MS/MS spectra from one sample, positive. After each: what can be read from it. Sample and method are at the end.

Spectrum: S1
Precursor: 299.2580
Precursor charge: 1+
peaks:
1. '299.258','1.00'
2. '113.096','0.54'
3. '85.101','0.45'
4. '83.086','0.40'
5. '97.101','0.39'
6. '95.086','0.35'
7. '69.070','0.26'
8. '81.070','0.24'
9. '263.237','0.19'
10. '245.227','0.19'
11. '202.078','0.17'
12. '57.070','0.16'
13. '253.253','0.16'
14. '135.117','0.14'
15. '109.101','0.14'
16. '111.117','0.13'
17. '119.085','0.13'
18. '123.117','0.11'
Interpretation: Composition C18H35O3+; not identified further. Confidence 1.00. Eluted at 25.2 min. CE 25.
Assigned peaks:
- 299.258 precursor
- 263.237 C18H31O+ loss of 2 H2O
- 253.253 C17H33O+ loss of CH2O2
- 245.227 C18H29+ loss of 3 H2O
- 135.117 C10H15+
- 123.117 C9H15+
- 119.085 C9H11+
- 113.096 C7H13O+
- 111.117 C8H15+
- 109.101 C8H13+
- 97.101 C7H13+
- 95.086 C7H11+
- 85.101 C6H13+
- 83.086 C6H11+
- 81.070 C6H9+
- 69.070 C5H9+
- 57.070 C4H9+

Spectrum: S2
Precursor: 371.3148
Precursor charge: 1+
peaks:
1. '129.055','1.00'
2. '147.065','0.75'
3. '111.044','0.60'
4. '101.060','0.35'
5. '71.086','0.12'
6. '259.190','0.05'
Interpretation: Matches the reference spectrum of Di(2-ethylhexyl) adipate. Formula C22H42O4, ion [M+H]+, structure CCCCC(CC)COC(=O)CCCCC(=O)OCC(CC)CCCC. Eluted at 25.3 min. CE 25.
Assigned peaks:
- 259.190 C14H27O4+ (*OC(=O)CCCCC(=O)OCC(CC)CCCC)
- 147.065 C6H11O4+
- 129.055 C6H9O3+
- 111.044 C6H7O2+
- 101.060 C5H9O2+
- 71.086 C5H11+

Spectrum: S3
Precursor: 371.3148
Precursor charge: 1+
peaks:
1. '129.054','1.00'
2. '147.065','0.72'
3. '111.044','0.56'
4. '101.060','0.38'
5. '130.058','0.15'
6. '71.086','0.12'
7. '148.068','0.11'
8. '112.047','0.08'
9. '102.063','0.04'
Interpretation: [M+H]+ of Di(2-ethylhexyl) adipate (C22H42O4); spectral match. O(CC(CC)CCCC)C(=O)CCCCC(=O)OCC(CC)CCCC. Class: Lipids and lipid-like molecules > Fatty Acyls. Eluted at 25.3 min. CE 25.
Assigned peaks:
- 147.065 C6H11O4+
- 129.054 C6H9O3+
- 111.044 C6H7O2+
- 101.060 C5H9O2+
- 71.086 C5H11+

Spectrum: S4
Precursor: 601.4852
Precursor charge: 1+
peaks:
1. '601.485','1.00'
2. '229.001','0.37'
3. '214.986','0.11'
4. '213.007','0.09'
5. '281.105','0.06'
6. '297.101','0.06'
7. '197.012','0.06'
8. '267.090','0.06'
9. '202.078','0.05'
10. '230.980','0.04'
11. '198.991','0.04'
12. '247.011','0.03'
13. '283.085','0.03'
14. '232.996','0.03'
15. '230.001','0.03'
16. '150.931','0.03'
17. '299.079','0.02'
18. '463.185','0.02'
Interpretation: No confident match or formula. Eluted at 25.3 min. CE 25.

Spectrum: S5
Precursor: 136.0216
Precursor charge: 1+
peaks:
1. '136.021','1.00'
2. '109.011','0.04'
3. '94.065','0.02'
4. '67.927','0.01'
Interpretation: Composition C7H6NS+; not identified further. Confidence 0.92. Eluted at 25.3 min. CE 25.
Assigned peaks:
- 136.021 precursor
- 109.011 C6H5S+ loss of HCN

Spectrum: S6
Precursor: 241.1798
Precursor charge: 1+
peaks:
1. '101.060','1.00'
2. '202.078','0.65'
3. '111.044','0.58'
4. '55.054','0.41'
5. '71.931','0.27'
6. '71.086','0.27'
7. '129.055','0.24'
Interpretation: Composition C14H25O3+; not identified further. Confidence 0.99. Eluted at 25.3 min. CE 25.
Assigned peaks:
- 129.055 C6H9O3+
- 111.044 C6H7O2+
- 101.060 C5H9O2+
- 71.086 C5H11+
- 55.054 C4H7+

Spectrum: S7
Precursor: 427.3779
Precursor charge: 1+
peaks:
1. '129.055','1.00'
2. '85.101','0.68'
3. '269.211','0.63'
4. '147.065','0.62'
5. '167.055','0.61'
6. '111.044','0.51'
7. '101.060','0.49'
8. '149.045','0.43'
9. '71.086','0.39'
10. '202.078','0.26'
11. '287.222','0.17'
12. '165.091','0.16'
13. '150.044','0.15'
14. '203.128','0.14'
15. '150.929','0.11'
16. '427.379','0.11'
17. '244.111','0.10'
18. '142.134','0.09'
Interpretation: Ion C26H51O4+, likely [M+H]+ of C26H50O4; structure open. Likely class: Fatty Acyls. Confidence 0.98. Eluted at 25.3 min. CE 25.
Assigned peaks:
- 427.379 precursor
- 287.222 C16H31O4+
- 269.211 C16H29O3+
- 203.128 C10H19O4+
- 165.091 C10H13O2+
- 147.065 C6H11O4+
- 129.055 C6H9O3+
- 111.044 C6H7O2+
- 101.060 C5H9O2+
- 85.101 C6H13+
- 71.086 C5H11+
Structure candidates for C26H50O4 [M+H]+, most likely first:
- 0.13 bis(8-methylnonyl) hexanedioate, CC(C)CCCCCCCOC(=O)CCCCC(=O)OCCCCCCCC(C)C
- 0.05 didecyl hexanedioate, CCCCCCCCCCOC(=O)CCCCC(=O)OCCCCCCCCCC
- 0.04 CC(C)CCCC(C)CCOC(=O)CCCCC(=O)OCCC(C)CCCC(C)C (in silico)
- 0.04 bis(5-methyl-2-propan-2-ylhexyl) hexanedioate, CC(C)CCC(COC(=O)CCCCC(=O)OCC(CCC(C)C)C(C)C)C(C)C
- 0.04 bis(2-ethyloctyl) hexanedioate, CCCCCCC(CC)COC(=O)CCCCC(=O)OCC(CC)CCCCCC
- 0.70 not listed

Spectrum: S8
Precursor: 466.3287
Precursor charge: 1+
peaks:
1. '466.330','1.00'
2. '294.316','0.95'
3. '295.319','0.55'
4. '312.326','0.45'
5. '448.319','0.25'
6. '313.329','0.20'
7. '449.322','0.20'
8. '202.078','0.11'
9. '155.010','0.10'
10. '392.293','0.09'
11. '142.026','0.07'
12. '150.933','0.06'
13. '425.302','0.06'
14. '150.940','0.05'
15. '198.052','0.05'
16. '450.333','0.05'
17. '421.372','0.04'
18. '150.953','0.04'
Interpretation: Ion C23H49NO6P+, likely [M+H]+ of C23H48NO6P; structure open. Confidence 0.94. Eluted at 25.4 min. CE 25.
Assigned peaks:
- 466.330 precursor
- 448.319 C23H47NO5P+ loss of H2O
- 425.302 C21H46O6P+ loss of C2H3N
- 392.293 C20H43NO4P+ loss of C3H6O2
- 312.326 C20H42NO+
- 294.316 C20H40N+
- 198.052 C5H13NO5P+
- 155.010 C3H8O5P+
- 142.026 C2H9NO4P+
Structure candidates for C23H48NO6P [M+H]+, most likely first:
- 0.09 CCCCCCCCC=CCCCCCCCCNCCOP(=O)(O)OCC(O)CO (in silico)
- 0.91 not listed

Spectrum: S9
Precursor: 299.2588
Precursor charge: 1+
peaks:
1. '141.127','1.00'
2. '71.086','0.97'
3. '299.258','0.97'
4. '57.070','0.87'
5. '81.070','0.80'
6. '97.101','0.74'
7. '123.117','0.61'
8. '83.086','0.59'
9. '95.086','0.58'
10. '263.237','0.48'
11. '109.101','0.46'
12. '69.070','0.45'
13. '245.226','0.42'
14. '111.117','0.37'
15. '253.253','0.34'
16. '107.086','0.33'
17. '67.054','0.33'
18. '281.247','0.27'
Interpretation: Composition C18H35O3+; not identified further. Confidence 1.00. Eluted at 25.5 min. CE 25.
Assigned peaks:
- 299.258 precursor
- 281.247 C18H33O2+ loss of H2O
- 263.237 C18H31O+ loss of 2 H2O
- 253.253 C17H33O+ loss of CH2O2
- 245.226 C18H29+ loss of 3 H2O
- 141.127 C9H17O+
- 123.117 C9H15+
- 111.117 C8H15+
- 109.101 C8H13+
- 107.086 C8H11+
- 97.101 C7H13+
- 95.086 C7H11+
- 83.086 C6H11+
- 81.070 C6H9+
- 71.086 C5H11+
- 69.070 C5H9+
- 67.054 C5H7+
- 57.070 C4H9+

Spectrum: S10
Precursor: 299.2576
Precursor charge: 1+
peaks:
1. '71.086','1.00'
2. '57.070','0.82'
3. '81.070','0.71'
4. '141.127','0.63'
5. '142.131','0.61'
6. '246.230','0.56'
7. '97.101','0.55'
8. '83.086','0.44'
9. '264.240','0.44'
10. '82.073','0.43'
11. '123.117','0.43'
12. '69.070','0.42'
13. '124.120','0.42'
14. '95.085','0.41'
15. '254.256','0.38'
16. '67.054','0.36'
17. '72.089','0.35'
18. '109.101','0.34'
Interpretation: Composition C18H35O3+; not identified further. Confidence 0.98. Eluted at 25.5 min. CE 25.
Assigned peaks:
- 141.127 C9H17O+
- 123.117 C9H15+
- 109.101 C8H13+
- 97.101 C7H13+
- 95.085 C7H11+
- 83.086 C6H11+
- 81.070 C6H9+
- 71.086 C5H11+
- 69.070 C5H9+
- 67.054 C5H7+
- 57.070 C4H9+
Structure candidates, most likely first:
- 0.11 10-Oxooctadecanoic acid, CCCCCCCCC(=O)CCCCCCCCC(=O)O as [M+H]+
- 0.06 FA 18:1+1O, CCCCCCCCC1OC1CCCCCCCC(=O)O as [M+H]+
- 0.05 9,10-Dihydroxystearic acid, CCCCCCCCC(O)C(O)CCCCCCCC(=O)O as [M+H-H2O]+
- 0.78 not listed

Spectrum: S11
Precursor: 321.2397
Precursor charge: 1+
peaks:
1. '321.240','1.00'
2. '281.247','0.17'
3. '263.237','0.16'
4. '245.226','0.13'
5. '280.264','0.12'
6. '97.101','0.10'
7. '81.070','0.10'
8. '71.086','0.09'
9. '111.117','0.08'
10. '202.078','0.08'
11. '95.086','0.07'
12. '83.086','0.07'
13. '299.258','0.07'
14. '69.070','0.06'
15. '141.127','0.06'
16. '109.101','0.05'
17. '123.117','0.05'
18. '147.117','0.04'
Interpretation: Composition C18H34NaO3+; not identified further. Another ion of the same compound would help confirm this. Confidence 0.96. Eluted at 25.5 min. CE 25.
Assigned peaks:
- 321.240 precursor
- 281.247 C18H33O2+ loss of HNaO
- 263.237 C18H31O+ loss of H3NaO2
- 245.226 C18H29+ loss of H5NaO3
- 147.117 C11H15+
- 141.127 C9H17O+
- 123.117 C9H15+
- 111.117 C8H15+
- 109.101 C8H13+
- 97.101 C7H13+
- 95.086 C7H11+
- 83.086 C6H11+
- 81.070 C6H9+
- 71.086 C5H11+
- 69.070 C5H9+

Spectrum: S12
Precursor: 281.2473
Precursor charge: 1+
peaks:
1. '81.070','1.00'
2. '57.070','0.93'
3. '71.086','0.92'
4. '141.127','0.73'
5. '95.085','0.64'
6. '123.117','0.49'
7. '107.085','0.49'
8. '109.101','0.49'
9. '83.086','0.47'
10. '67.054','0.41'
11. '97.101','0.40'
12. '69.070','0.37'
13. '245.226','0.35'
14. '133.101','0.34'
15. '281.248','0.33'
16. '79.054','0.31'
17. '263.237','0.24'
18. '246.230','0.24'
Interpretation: Composition C18H33O2+; not identified further. Likely class: Fatty Acyls. Confidence 1.00. May be an in-source fragment of S9. Eluted at 25.6 min. CE 25.
Assigned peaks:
- 281.248 precursor
- 263.237 C18H31O+ loss of H2O
- 245.226 C18H29+ loss of 2 H2O
- 141.127 C9H17O+
- 133.101 C10H13+
- 123.117 C9H15+
- 109.101 C8H13+
- 107.085 C8H11+
- 97.101 C7H13+
- 95.085 C7H11+
- 83.086 C6H11+
- 81.070 C6H9+
- 79.054 C6H7+
- 71.086 C5H11+
- 69.070 C5H9+
- 67.054 C5H7+
- 57.070 C4H9+

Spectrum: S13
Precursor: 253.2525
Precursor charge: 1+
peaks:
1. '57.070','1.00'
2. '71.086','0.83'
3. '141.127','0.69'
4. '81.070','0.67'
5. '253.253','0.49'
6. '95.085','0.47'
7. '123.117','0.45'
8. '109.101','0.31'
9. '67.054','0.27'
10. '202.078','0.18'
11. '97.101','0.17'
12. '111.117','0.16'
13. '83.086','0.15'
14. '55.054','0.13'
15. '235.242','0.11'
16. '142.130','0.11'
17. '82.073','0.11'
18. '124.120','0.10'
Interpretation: Composition C17H33O+; not identified further. Likely class: Fatty Acyls. Confidence 1.00. Eluted at 25.6 min. CE 25.
Assigned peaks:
- 253.253 precursor
- 235.242 C17H31+ loss of H2O
- 141.127 C9H17O+
- 123.117 C9H15+
- 111.117 C8H15+
- 109.101 C8H13+
- 97.101 C7H13+
- 95.085 C7H11+
- 83.086 C6H11+
- 81.070 C6H9+
- 71.086 C5H11+
- 67.054 C5H7+
- 57.070 C4H9+
- 55.054 C4H7+

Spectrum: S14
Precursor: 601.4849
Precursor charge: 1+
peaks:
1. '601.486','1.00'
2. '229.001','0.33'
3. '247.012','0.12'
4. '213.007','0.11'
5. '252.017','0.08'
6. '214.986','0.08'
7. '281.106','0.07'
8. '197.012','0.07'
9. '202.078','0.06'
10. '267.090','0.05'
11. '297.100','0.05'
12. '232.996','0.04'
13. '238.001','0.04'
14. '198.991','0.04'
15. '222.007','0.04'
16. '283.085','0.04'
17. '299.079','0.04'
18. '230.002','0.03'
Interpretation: No annotation. Eluted at 25.7 min. CE 25.

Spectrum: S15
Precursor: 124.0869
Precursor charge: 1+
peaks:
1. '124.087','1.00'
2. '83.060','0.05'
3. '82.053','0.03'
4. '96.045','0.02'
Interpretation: Composition C6H10N3+; not identified further. Confidence 1.00. Eluted at 25.7 min. CE 25.
Assigned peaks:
- 124.087 precursor
- 83.060 C4H7N2+ loss of C2H3N

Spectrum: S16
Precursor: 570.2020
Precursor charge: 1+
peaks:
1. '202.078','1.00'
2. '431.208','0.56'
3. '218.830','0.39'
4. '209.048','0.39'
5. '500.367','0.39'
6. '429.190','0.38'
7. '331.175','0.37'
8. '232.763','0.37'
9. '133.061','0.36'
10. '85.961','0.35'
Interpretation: Not annotated. Eluted at 25.7 min. CE 25.

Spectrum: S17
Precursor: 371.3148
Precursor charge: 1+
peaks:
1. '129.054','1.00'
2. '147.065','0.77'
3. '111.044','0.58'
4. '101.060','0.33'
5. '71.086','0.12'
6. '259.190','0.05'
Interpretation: C22H42O4, seen as [M+H]+. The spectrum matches Di(2-ethylhexyl) adipate, CCCCC(CC)COC(=O)CCCCC(=O)OCC(CC)CCCC (MSI level 2). Eluted at 25.8 min. CE 25.
Assigned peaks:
- 259.190 C14H27O4+ (*OC(=O)CCCCC(=O)OCC(CC)CCCC)
- 147.065 C6H11O4+
- 129.054 C6H9O3+
- 111.044 C6H7O2+
- 101.060 C5H9O2+
- 71.086 C5H11+

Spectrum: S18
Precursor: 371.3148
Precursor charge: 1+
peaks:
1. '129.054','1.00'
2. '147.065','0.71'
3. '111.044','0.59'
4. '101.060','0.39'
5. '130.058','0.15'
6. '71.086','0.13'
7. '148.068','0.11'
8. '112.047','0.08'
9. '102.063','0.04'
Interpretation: Putatively Di(2-ethylhexyl) adipate (C22H42O4, [M+H]+): CCCCC(CC)COC(=O)CCCCC(=O)OCC(CC)CCCC. Eluted at 25.8 min. CE 25.
Assigned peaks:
- 147.065 C6H11O4+
- 129.054 C6H9O3+
- 111.044 C6H7O2+
- 101.060 C5H9O2+
- 71.086 C5H11+

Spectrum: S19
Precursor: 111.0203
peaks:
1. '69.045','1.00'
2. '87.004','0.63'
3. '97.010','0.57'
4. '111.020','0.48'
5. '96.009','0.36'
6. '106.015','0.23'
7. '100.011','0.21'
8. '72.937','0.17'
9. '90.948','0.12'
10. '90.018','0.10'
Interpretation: Not annotated. Eluted at 25.8 min. CE 25.

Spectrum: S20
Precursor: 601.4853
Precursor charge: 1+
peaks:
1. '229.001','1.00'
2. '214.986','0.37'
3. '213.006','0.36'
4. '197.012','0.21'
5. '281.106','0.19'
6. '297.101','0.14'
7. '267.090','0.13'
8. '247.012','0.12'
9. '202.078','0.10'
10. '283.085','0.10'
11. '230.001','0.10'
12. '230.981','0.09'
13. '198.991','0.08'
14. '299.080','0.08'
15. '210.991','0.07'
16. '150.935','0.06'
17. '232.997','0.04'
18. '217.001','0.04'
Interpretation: Not annotated. Eluted at 25.8 min. CE 25.

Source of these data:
Source: Homo sapiens
MS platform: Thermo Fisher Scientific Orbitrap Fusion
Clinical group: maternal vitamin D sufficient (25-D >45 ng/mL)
Extract: methanol
Material: infant stool
Sample: sample source: Infant Stool MS Ionization; chromatography: Reversed phase; Phenomenex Luna C18 (100 mm x 1 mm, 3-micron, 100 angstrom Pore)
Study: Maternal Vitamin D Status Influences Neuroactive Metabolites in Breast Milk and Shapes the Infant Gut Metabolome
